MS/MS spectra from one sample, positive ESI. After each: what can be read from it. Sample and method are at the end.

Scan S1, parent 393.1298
m/z 71.0864; 0.04 <C5H11+> / 95.0247; 0.07 <C4H3N2O+> / 105.0704; 0.17 <C8H9+> / 113.0350; 1.00 <C4H5N2O2+> / 149.0237; 0.30 <C8H5O3+> / 150.0269; 0.16 / 167.0342; 0.03 / 217.0977; 0.03 / 376.2593; 0.07.
Which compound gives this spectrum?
Ion C18H21N2O8+, likely [M+H]+ of C18H20N2O8; structure open. Confidence 0.95. Eluted at 1.6 min.
Possible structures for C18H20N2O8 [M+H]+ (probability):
  CC(c1ccccc1)n1cncc1C(=O)OC1OC(C(=O)O)C(O)C(O)C1O (in silico) 0.14
  none of these 0.86

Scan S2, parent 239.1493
m/z 59.0613; 1.00 <C2H7N2+> / 60.0565; 0.33 / 89.0604; 0.63 / 102.1284; 0.36 <C6H16N+> / 116.1439; 0.30 / 133.0863; 0.19 / 198.1857; 0.97 / 199.1889; 0.07 / 239.1506; 0.03 <precursor>.
Identity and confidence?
The ion is C11H19N4O2+. Possibly formed in the source. Confidence 0.94. Eluted at 1.7 min.

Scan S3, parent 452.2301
m/z 178.0780; 0.09 / 179.0858; 0.10 <C14H11+> / 180.0808; 0.24 <C13H10N+> / 190.0654; 0.23 <C14H8N+> / 206.0845; 0.12 <C14H10N2+•> / 207.0920; 1.00 <C14H11N2+> / 208.0955; 0.09 / 235.0982; 0.57 / 352.1769; 0.16 / 434.2194; 0.17.
Which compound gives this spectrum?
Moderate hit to Valeryl-4-hydroxyvalsartan, CC(O)CCC(=O)N(Cc1ccc(-c2ccccc2-c2nn[nH]n2)cc1)C(C(=O)O)C(C)C; C24H29N5O4 as [M+H]+. The formula is firmer than the structure. Eluted at 1.7 min.

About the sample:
Organism: Homo sapiens
Acquired on: Q-Exactive
Preparation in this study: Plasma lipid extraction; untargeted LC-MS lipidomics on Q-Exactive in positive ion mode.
Method: positive mode LC-MS, Q-Exactive
Clinical group: early-stage lung cancer
Material: plasma
Title: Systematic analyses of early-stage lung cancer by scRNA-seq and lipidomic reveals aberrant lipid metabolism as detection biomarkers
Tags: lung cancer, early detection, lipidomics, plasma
